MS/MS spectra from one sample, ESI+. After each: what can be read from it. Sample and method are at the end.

add_spectrum(spectrum_id="F1", charge="1+", prec_mz=299.2075, mz=np.array([116.0708, 153.1024, 155.1180, 184.1446, 198.1601, 210.1601, 256.1656, 267.1820, 299.2081]), RelativeIntensity=np.array([272, 253, 2651, 275, 3677, 190, 224, 365, 10000]), label=["C5H10NO2+ loss of C9H17N3O", "C8H13N2O+ loss of C6H14N2O2", "C8H15N2O+ loss of C6H12N2O2", "C9H18N3O+ loss of C5H9NO2", "C10H20N3O+ loss of C4H7NO2", "C11H20N3O+ loss of C3H7NO2", "C12H22N3O3+ loss of C2H5N", "C13H23N4O2+ loss of CH4O", "precursor"])
Interpretation: Formula only (level 4): C14H26N4O3, [M+H]+. Retention time: 227 s.

add_spectrum(spectrum_id="F2", charge="1+", prec_mz=262.1757, mz=np.array([116.0706, 130.0862, 155.1181, 198.1234, 230.1498, 245.1494, 262.1762]), RelativeIntensity=np.array([10000, 2307, 431, 4141, 5142, 580, 9590]), label=["C5H10NO2+ loss of C6H14N2O2", "C6H12NO2+ loss of C5H12N2O2", "C8H15N2O+ loss of C3H9NO3", "C9H16N3O2+ loss of C2H8O2", "C10H20N3O3+ loss of CH4O", "C11H21N2O4+ loss of NH3", "precursor"])
Interpretation: Ion C11H24N3O4+, likely [M+H]+ of C11H23N3O4; structure open. Likely class: Carboxylic acids and derivatives. Retention time: 269 s.
Ranked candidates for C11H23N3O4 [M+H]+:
- COC(=O)NCCCCNCCCNC(=O)OC (in silico): 0.22
- something else: 0.78

add_spectrum(spectrum_id="F3", charge="1+", prec_mz=279.1590, mz=np.array([94.0053, 95.0849, 109.1008, 121.1007, 149.0230, 167.1062, 182.2201, 205.8292, 244.9346, 261.1426, 261.1792, 261.2208]), RelativeIntensity=np.array([890, 707, 1182, 994, 10000, 1083, 812, 676, 725, 882, 1268, 1162]), label=["", "C7H11+ loss of C9H12O4", "C8H13+ loss of C8H10O4", "C9H13+ loss of C7H10O4", "C8H5O3+ loss of C8H18O", "C10H15O2+ loss of C6H8O2", "", "", "", "", "", ""])
Interpretation: Ion C16H23O4+, likely [M+H]+ of C16H22O4; structure open. Likely class: Benzene and substituted derivatives. Retention time: 282 s.
Ranked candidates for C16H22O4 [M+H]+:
- Dibutyl phthalate, CCCCOC(=O)c1ccccc1C(=O)OCCCC: 0.09
- Diisobutyl phthalate, CC(C)COC(=O)c1ccccc1C(=O)OCC(C)C: 0.03
- something else: 0.88

add_spectrum(spectrum_id="F4", charge="1+", prec_mz=312.2166, mz=np.array([123.1168, 151.1116, 169.1221, 253.1431, 312.2166]), RelativeIntensity=np.array([810, 2563, 3501, 10000, 9077]), label=["C9H15+ loss of C8H15NO4", "C10H15O+ loss of C7H15NO3", "C10H17O2+ loss of C7H13NO2", "C14H21O4+ loss of C3H9N", "precursor"])
Interpretation: Ion formula C17H30NO4+; adduct and structure open. Retention time: 302 s.

add_spectrum(spectrum_id="F5", charge="1+", prec_mz=263.2004, mz=np.array([93.0700, 95.0857, 105.0701, 107.0857, 109.1013, 119.0856, 121.1013, 133.1012, 135.1169, 147.1169, 149.1326, 161.0960, 161.1324, 163.1481, 175.1115, 193.1224, 203.1793, 207.1378, 221.1534, 227.1794, 245.1900, 263.2005]), RelativeIntensity=np.array([1414, 826, 881, 1276, 887, 1353, 2018, 1342, 2004, 1708, 1655, 855, 1613, 1061, 887, 979, 1992, 1278, 994, 1152, 1589, 10000]), label=["C7H9+ loss of C10H18O2", "C7H11+ loss of C10H16O2", "C8H9+ loss of C9H18O2", "C8H11+ loss of C9H16O2", "C8H13+ loss of C9H14O2", "C9H11+ loss of C8H16O2", "C9H13+ loss of C8H14O2", "C10H13+ loss of C7H14O2", "C10H15+ loss of C7H12O2", "C11H15+ loss of C6H12O2", "C11H17+ loss of C6H10O2", "C11H13O+ loss of C6H14O", "C12H17+ loss of C5H10O2", "C12H19+ loss of C5H8O2", "C12H15O+ loss of C5H12O", "C12H17O2+ loss of C5H10", "C15H23+ loss of C2H4O2", "C13H19O2+ loss of C4H8", "C14H21O2+ loss of C3H6", "C17H23+ loss of 2 H2O", "C17H25O+ loss of H2O", "precursor"])
Interpretation: Ion formula C17H27O2+; adduct and structure open. Retention time: 350 s.

add_spectrum(spectrum_id="F6", charge="1+", prec_mz=279.1590, mz=np.array([91.0543, 109.1016, 121.1018, 123.0803, 123.1171, 135.1166, 149.0232, 149.1329, 151.1112, 163.1123, 177.1273, 261.1472, 261.2225]), RelativeIntensity=np.array([934, 1150, 951, 940, 974, 887, 10000, 754, 1967, 2500, 800, 1340, 910]), label=["C7H7+ loss of C9H16O4", "C8H13+ loss of C8H10O4", "C9H13+ loss of C7H10O4", "C8H11O+ loss of C8H12O3", "C9H15+ loss of C7H8O4", "C10H15+ loss of C6H8O4", "C8H5O3+ loss of C8H18O", "C11H17+ loss of C5H6O4", "C10H15O+ loss of C6H8O3", "C11H15O+ loss of C5H8O3", "C12H17O+ loss of C4H6O3", "", ""])
Interpretation: Ion C16H23O4+, likely [M+H]+ of C16H22O4; structure open. Likely class: Benzene and substituted derivatives. Retention time: 356 s.
Ranked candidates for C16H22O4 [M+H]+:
- Dibutyl phthalate, CCCCOC(=O)c1ccccc1C(=O)OCCCC: 0.24
- Diisobutyl phthalate, CC(C)COC(=O)c1ccccc1C(=O)OCC(C)C: 0.03
- something else: 0.73

add_spectrum(spectrum_id="F7", charge="1+", prec_mz=836.5416, mz=np.array([91.0542, 93.0700, 95.0858, 105.0701, 109.1013, 117.0701, 119.0855, 121.1013, 123.1170, 131.0856, 133.1013, 135.1168, 145.1012, 155.0103, 159.1159, 171.1167, 207.9980, 267.2684, 341.3040, 354.2977, 385.2718, 651.5339]), RelativeIntensity=np.array([999, 1045, 1360, 675, 1212, 876, 1154, 431, 633, 1355, 724, 452, 596, 506, 429, 434, 2264, 784, 2162, 464, 637, 10000]), label=["C7H7+", "C7H9+", "C7H11+", "C8H9+", "C8H13+", "C9H9+", "C9H11+", "C9H13+", "C9H15+", "C10H11+", "C10H13+", "C10H15+", "C11H13+", "C3H8O5P+", "C12H15+", "C13H15+", "", "C18H35O+", "C21H41O3+", "", "C18H42O6P+", ""])
Interpretation: Level 3: PS 40:6 | C46H78NO10P | [M+H]+. Sum composition; the individual chains are not resolved. Retention time: 399 s.

add_spectrum(spectrum_id="F8", charge="1+", prec_mz=204.1704, mz=np.array([116.0707, 133.0971, 187.1440, 204.1705]), RelativeIntensity=np.array([3831, 1614, 9771, 10000]), label=["C5H10NO2+ loss of C4H12N2", "C5H13N2O2+ loss of C4H9N", "C9H19N2O2+ loss of NH3", "precursor"])
Interpretation: Ion formula C9H22N3O2+; adduct and structure open. Retention time: 426 s.
Ranked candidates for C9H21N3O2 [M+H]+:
- methyl N-[3-(4-aminobutylamino)propyl]carbamate, COC(=O)NCCCNCCCCN: 0.10
- NCCCNCCCCNC(=O)CO (in silico): 0.03
- methyl N-[4-(3-aminopropylamino)butyl]carbamate, COC(=O)NCCCCNCCCN (in silico): 0.03
- something else: 0.84

add_spectrum(spectrum_id="F9", charge="1+", prec_mz=263.2005, mz=np.array([93.0700, 95.0857, 107.0856, 109.1013, 119.0856, 121.1013, 133.1012, 135.1169, 147.1169, 149.1325, 161.0961, 161.1324, 163.1480, 175.1116, 179.1067, 193.1222, 203.1792, 207.1378, 221.1533, 227.1792, 245.1900, 263.2006]), RelativeIntensity=np.array([875, 564, 887, 635, 806, 1376, 922, 1327, 1010, 1151, 637, 1177, 744, 717, 563, 831, 1649, 1008, 763, 953, 1418, 10000]), label=["C7H9+ loss of C10H18O2", "C7H11+ loss of C10H16O2", "C8H11+ loss of C9H16O2", "C8H13+ loss of C9H14O2", "C9H11+ loss of C8H16O2", "C9H13+ loss of C8H14O2", "C10H13+ loss of C7H14O2", "C10H15+ loss of C7H12O2", "C11H15+ loss of C6H12O2", "C11H17+ loss of C6H10O2", "C11H13O+ loss of C6H14O", "C12H17+ loss of C5H10O2", "C12H19+ loss of C5H8O2", "C12H15O+ loss of C5H12O", "C11H15O2+ loss of C6H12", "C12H17O2+ loss of C5H10", "C15H23+ loss of C2H4O2", "C13H19O2+ loss of C4H8", "C14H21O2+ loss of C3H6", "C17H23+ loss of 2 H2O", "C17H25O+ loss of H2O", "precursor"])
Interpretation: Ion formula C17H27O2+; adduct and structure open. Retention time: 463 s.

add_spectrum(spectrum_id="F10", charge="1+", prec_mz=836.5422, mz=np.array([91.0543, 93.0700, 95.0856, 97.1009, 105.0698, 107.0858, 109.1011, 117.0695, 119.0853, 121.1014, 123.1168, 131.0854, 133.1014, 145.1011, 159.1170, 173.1318, 201.1631, 207.9977, 341.3040, 385.2753, 651.5328]), RelativeIntensity=np.array([760, 919, 1630, 578, 586, 572, 965, 671, 1081, 452, 558, 937, 540, 839, 594, 403, 445, 2278, 2001, 487, 10000]), label=["C7H7+", "C7H9+", "C7H11+", "C7H13+", "C8H9+", "C8H11+", "C8H13+", "C9H9+", "C9H11+", "C9H13+", "C9H15+", "C10H11+", "C10H13+", "C11H13+", "C12H15+", "C13H17+", "C15H21+", "", "C21H41O3+", "C25H37O3+", ""])
Interpretation: Level 3: PS 40:6 | C46H78NO10P | [M+H]+. Sum composition; the individual chains are not resolved. Retention time: 464 s.

add_spectrum(spectrum_id="F11", charge="1+", prec_mz=279.1589, mz=np.array([95.0856, 109.1012, 121.1011, 123.0809, 123.1166, 135.1173, 137.1321, 149.0232, 149.1328, 161.1338, 163.1121, 201.0466, 212.2413, 219.0589, 261.2205]), RelativeIntensity=np.array([1784, 1365, 635, 534, 1472, 658, 698, 10000, 459, 458, 918, 1165, 434, 811, 936]), label=["C7H11+ loss of C9H12O4", "C8H13+ loss of C8H10O4", "C9H13+ loss of C7H10O4", "C8H11O+ loss of C8H12O3", "C9H15+ loss of C7H8O4", "C10H15+ loss of C6H8O4", "C10H17+ loss of C6H6O4", "C8H5O3+ loss of C8H18O", "C11H17+ loss of C5H6O4", "", "C11H15O+ loss of C5H8O3", "", "", "", ""])
Interpretation: Ion C16H23O4+, likely [M+H]+ of C16H22O4; structure open. Likely class: Benzene and substituted derivatives. Retention time: 481 s.
Ranked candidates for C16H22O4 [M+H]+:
- Dibutyl phthalate, CCCCOC(=O)c1ccccc1C(=O)OCCCC: 0.30
- Diisobutyl phthalate, CC(C)COC(=O)c1ccccc1C(=O)OCC(C)C: 0.05
- something else: 0.65

add_spectrum(spectrum_id="F12", charge="1+", prec_mz=836.5425, mz=np.array([91.0542, 93.0700, 95.0857, 97.1010, 105.0697, 109.1013, 117.0700, 119.0855, 120.9653, 121.1010, 123.1167, 131.0856, 133.1013, 145.1012, 159.1167, 201.1640, 207.9978, 267.2677, 341.3055, 385.2744, 629.5479, 651.5332]), RelativeIntensity=np.array([930, 1000, 1412, 714, 670, 1040, 747, 624, 476, 642, 452, 1191, 522, 704, 428, 435, 2625, 573, 1725, 435, 426, 10000]), label=["C7H7+", "C7H9+", "C7H11+", "C7H13+", "C8H9+", "C8H13+", "C9H9+", "C9H11+", "", "C9H13+", "C9H15+", "C10H11+", "C10H13+", "C11H13+", "C12H15+", "C15H21+", "", "C18H35O+", "C21H41O3+", "C25H37O3+", "C41H73O4+", ""])
Interpretation: [M+H]+ of PS 40:6, C46H78NO10P (rule-based lipid annotation). Only the total of carbons and double bonds is known. Retention time: 527 s.

add_spectrum(spectrum_id="F13", charge="1+", prec_mz=344.2793, mz=np.array([95.0860, 109.1011, 124.0222, 144.1017, 154.8903, 156.1837, 183.1739, 201.1831, 202.1621, 274.9973, 285.2057, 293.3221, 344.2794]), RelativeIntensity=np.array([692, 673, 203, 1458, 217, 251, 1237, 307, 429, 311, 4246, 233, 10000]), label=["C7H11+", "C8H13+", "", "C7H14NO2+", "", "", "C12H23O+ loss of C7H15NO3", "", "", "", "C16H29O4+ loss of C3H9N", "", "precursor"])
Interpretation: Ion formula C19H38NO4+; adduct and structure open. Likely class: Fatty Acyls. Retention time: 538 s.

add_spectrum(spectrum_id="F14", charge="1+", prec_mz=836.5425, mz=np.array([91.0544, 93.0700, 95.0856, 97.1014, 105.0697, 107.0855, 109.1013, 117.0700, 119.0856, 120.9660, 121.1012, 131.0855, 133.1009, 145.1014, 147.1167, 207.9978, 267.2675, 341.3045, 385.2755, 398.2690, 629.5469, 651.5333]), RelativeIntensity=np.array([1420, 986, 2018, 581, 981, 584, 923, 1025, 1066, 525, 659, 1365, 568, 630, 614, 3403, 555, 2404, 602, 699, 650, 10000]), label=["C7H7+", "C7H9+", "C7H11+", "C7H13+", "C8H9+", "C8H11+", "C8H13+", "C9H9+", "C9H11+", "", "C9H13+", "C10H11+", "C10H13+", "C11H13+", "C11H15+", "", "C18H35O+", "C21H41O3+", "C25H37O3+", "C25H36NO3+", "", ""])
Interpretation: phosphatidylserine; PS 40:6; C46H78NO10P; [M+H]+. Retention time: 588 s.

add_spectrum(spectrum_id="F15", charge="1+", prec_mz=399.2503, mz=np.array([98.9842, 101.0961, 111.0440, 124.9997, 129.0546, 143.0103, 199.0727, 299.1617]), RelativeIntensity=np.array([1768, 1736, 740, 893, 419, 2588, 10000, 1523]), label=["", "", "", "C2H6O4P+", "", "C2H8O5P+", "C6H16O5P+", "C12H28O6P+ loss of C6H12O"])
Interpretation: Tentative: Tri(butoxyethyl)phosphate (C18H39O7P, [M+H]+), CCCCOCCOP(=O)(OCCOCCCC)OCCOCCCC, or a close isomer. Retention time: 650 s.

add_spectrum(spectrum_id="F16", charge="1+", prec_mz=487.2964, mz=np.array([319.1092, 375.1720, 431.2343]), RelativeIntensity=np.array([2086, 10000, 1210]), label=["C17H20O4P+ loss of C12H24", "C21H28O4P+ loss of C8H16", "C25H36O4P+ loss of C4H8"])
Interpretation: Ion C29H44O4P+, likely [M+H]+ of C29H43O4P; structure open. Likely class: Organic phosphoric acids and derivatives. Retention time: 680 s.
Ranked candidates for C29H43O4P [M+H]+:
- CC(C)(C)c1cc2c(c(C(C)(C)C)c1)OP(=O)(O)Oc1c(cc(C(C)(C)C)cc1C(C)(C)C)C2: 0.52
- CC(C)(C)c1ccc2c(C(C)(C)C)c1Cc1c(C(C)(C)C)ccc(c1C(C)(C)C)OP(=O)(O)O2: 0.04
- COP1(=O)Oc2c(cc(C(C)(C)C)cc2C(C)(C)C)-c2cc(C(C)(C)C)cc(C(C)(C)C)c2O1: 0.04
- CC(C)(C)c1cc2c(c(C(C)(C)C)c1)Cc1c(cc(C(C)(C)C)cc1C(C)(C)C)OP(=O)(O)O2: 0.04
- something else: 0.36

add_spectrum(spectrum_id="F17", charge="1+", prec_mz=399.2513, mz=np.array([98.9842, 101.0962, 111.0442, 124.9998, 143.0103, 199.0728, 299.1620]), RelativeIntensity=np.array([1687, 1871, 751, 916, 2725, 10000, 1332]), label=["", "", "", "C2H6O4P+", "C2H8O5P+", "C6H16O5P+", "C12H28O6P+ loss of C6H12O"])
Interpretation: [M+H]+ of C18H39O7P. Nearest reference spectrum Tri(butoxyethyl)phosphate, CCCCOCCOP(=O)(OCCOCCCC)OCCOCCCC; the fit is partial, so an isomer is as likely. Retention time: 712 s.

add_spectrum(spectrum_id="F18", charge="1+", prec_mz=836.5438, mz=np.array([91.0544, 93.0699, 95.0856, 97.1014, 105.0699, 107.0857, 109.1012, 117.0698, 119.0857, 120.9661, 121.1013, 123.1169, 131.0856, 133.1009, 145.1015, 157.1007, 159.1162, 207.9978, 341.3049, 354.2998, 629.5443, 651.5341]), RelativeIntensity=np.array([1229, 1139, 1559, 535, 854, 628, 1130, 906, 693, 658, 618, 555, 1331, 594, 983, 571, 663, 3115, 2103, 506, 495, 10000]), label=["C7H7+", "C7H9+", "C7H11+", "C7H13+", "C8H9+", "C8H11+", "C8H13+", "C9H9+", "C9H11+", "", "C9H13+", "C9H15+", "C10H11+", "C10H13+", "C11H13+", "C12H13+", "C12H15+", "", "C21H41O3+", "C21H40NO3+", "", ""])
Interpretation: Lipid: PS 40:6 (C46H78NO10P, [M+H]+). Retention time: 713 s.

add_spectrum(spectrum_id="F19", charge="1+", prec_mz=487.2968, mz=np.array([319.1093, 375.1721, 431.2348]), RelativeIntensity=np.array([2021, 10000, 1187]), label=["C17H20O4P+ loss of C12H24", "C21H28O4P+ loss of C8H16", "C25H36O4P+ loss of C4H8"])
Interpretation: Ion C29H44O4P+, likely [M+H]+ of C29H43O4P; structure open. Likely class: Organic phosphoric acids and derivatives. Retention time: 741 s.
Ranked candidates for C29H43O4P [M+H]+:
- CC(C)(C)c1cc2c(c(C(C)(C)C)c1)OP(=O)(O)Oc1c(cc(C(C)(C)C)cc1C(C)(C)C)C2: 0.52
- CC(C)(C)c1ccc2c(C(C)(C)C)c1Cc1c(C(C)(C)C)ccc(c1C(C)(C)C)OP(=O)(O)O2: 0.04
- COP1(=O)Oc2c(cc(C(C)(C)C)cc2C(C)(C)C)-c2cc(C(C)(C)C)cc(C(C)(C)C)c2O1: 0.04
- CC(C)(C)c1cc2c(c(C(C)(C)C)c1)Cc1c(cc(C(C)(C)C)cc1C(C)(C)C)OP(=O)(O)O2: 0.04
- something else: 0.36

add_spectrum(spectrum_id="F20", charge="1+", prec_mz=468.3083, mz=np.array([104.1071, 184.0732, 285.2425, 450.2976, 468.3080]), RelativeIntensity=np.array([5171, 10000, 411, 1173, 1948]), label=["C5H14NO+", "C5H15NO4P+", "C17H33O3+ loss of C5H14NO4P", "C22H45NO6P+ loss of H2O", "precursor"])
Interpretation: lysophosphatidylcholine; LPC 14:0; C22H46NO7P; [M+H]+. Retention time: 767 s.

add_spectrum(spectrum_id="F21", charge="1+", prec_mz=279.1589, mz=np.array([95.0855, 97.0651, 107.0856, 109.1015, 121.1015, 123.1162, 135.1175, 137.0959, 137.1316, 149.0233, 173.1333, 201.0471, 217.0354, 217.7705, 261.2202, 275.1039]), RelativeIntensity=np.array([1385, 528, 835, 2051, 480, 965, 685, 683, 575, 10000, 720, 1326, 446, 475, 1669, 466]), label=["C7H11+ loss of C9H12O4", "C6H9O+ loss of C10H14O3", "C8H11+ loss of C8H12O4", "C8H13+ loss of C8H10O4", "C9H13+ loss of C7H10O4", "C9H15+ loss of C7H8O4", "C10H15+ loss of C6H8O4", "C9H13O+ loss of C7H10O3", "C10H17+ loss of C6H6O4", "C8H5O3+ loss of C8H18O", "C13H17+ loss of C3H6O4", "", "", "", "", ""])
Interpretation: Ion C16H23O4+, likely [M+H]+ of C16H22O4; structure open. Likely class: Benzene and substituted derivatives. Retention time: 803 s.
Ranked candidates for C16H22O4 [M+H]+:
- Dibutyl phthalate, CCCCOC(=O)c1ccccc1C(=O)OCCCC: 0.30
- Diisobutyl phthalate, CC(C)COC(=O)c1ccccc1C(=O)OCC(C)C: 0.05
- something else: 0.65

add_spectrum(spectrum_id="F22", charge="1+", prec_mz=487.2966, mz=np.array([319.1092, 375.1719, 431.2337]), RelativeIntensity=np.array([2146, 10000, 1333]), label=["C17H20O4P+ loss of C12H24", "C21H28O4P+ loss of C8H16", "C25H36O4P+ loss of C4H8"])
Interpretation: Ion C29H44O4P+, likely [M+H]+ of C29H43O4P; structure open. Likely class: Organic phosphoric acids and derivatives. Retention time: 810 s.
Ranked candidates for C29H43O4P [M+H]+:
- CC(C)(C)c1cc2c(c(C(C)(C)C)c1)OP(=O)(O)Oc1c(cc(C(C)(C)C)cc1C(C)(C)C)C2: 0.52
- CC(C)(C)c1ccc2c(C(C)(C)C)c1Cc1c(C(C)(C)C)ccc(c1C(C)(C)C)OP(=O)(O)O2: 0.04
- COP1(=O)Oc2c(cc(C(C)(C)C)cc2C(C)(C)C)-c2cc(C(C)(C)C)cc(C(C)(C)C)c2O1: 0.04
- CC(C)(C)c1cc2c(c(C(C)(C)C)c1)Cc1c(cc(C(C)(C)C)cc1C(C)(C)C)OP(=O)(O)O2: 0.04
- something else: 0.36

add_spectrum(spectrum_id="F23", charge="1+", prec_mz=836.5413, mz=np.array([91.0543, 93.0698, 95.0857, 105.0699, 107.0855, 109.1012, 117.0698, 119.0854, 120.9658, 121.1011, 123.1168, 131.0853, 133.1011, 145.1012, 159.1166, 207.9975, 341.3045, 385.2709, 629.5493, 651.5333, 748.4946, 749.5002]), RelativeIntensity=np.array([931, 767, 1466, 699, 543, 1013, 521, 891, 498, 624, 514, 1113, 544, 624, 621, 3364, 1986, 570, 588, 10000, 694, 496]), label=["C7H7+", "C7H9+", "C7H11+", "C8H9+", "C8H11+", "C8H13+", "C9H9+", "C9H11+", "", "C9H13+", "C9H15+", "C10H11+", "C10H13+", "C11H13+", "C12H15+", "", "C21H41O3+", "C18H42O6P+", "C41H73O4+", "", "C42H71NO8P+ loss of C4H8O2", ""])
Interpretation: phosphatidylserine; PS 40:6; C46H78NO10P; [M+H]+. Retention time: 851 s.

add_spectrum(spectrum_id="F24", charge="1+", prec_mz=546.3527, mz=np.array([133.0857, 167.9796, 184.0731, 185.0768, 186.0775, 291.2309]), RelativeIntensity=np.array([751, 411, 10000, 3574, 2408, 487]), label=["", "", "C5H15NO4P+", "", "", "C19H31O2+"])
Interpretation: [M+H]+ of LPC 20:3, C28H52NO7P (rule-based lipid annotation). Double-bond position and branching are not determined. Retention time: 862 s.

add_spectrum(spectrum_id="F25", charge="1+", prec_mz=332.3310, mz=np.array([119.0856, 212.2371, 332.3312]), RelativeIntensity=np.array([8799, 3464, 10000]), label=["C9H11+", "C14H30N+ loss of C9H12", "precursor"])
Interpretation: Ion formula C23H42N+; adduct and structure open. Likely class: Benzene and substituted derivatives. Retention time: 874 s.

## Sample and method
Organism: Mus musculus
Mass spectrometer: LTQ Orbitrap Velos Pro
Run details: material: lung; method: lipidomics LC-MS/MS positive mode, LTQ Orbitrap Velos Pro; time: 1 days
Data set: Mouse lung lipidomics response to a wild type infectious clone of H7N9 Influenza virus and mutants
Tags: omics, lipidomics, H7N9
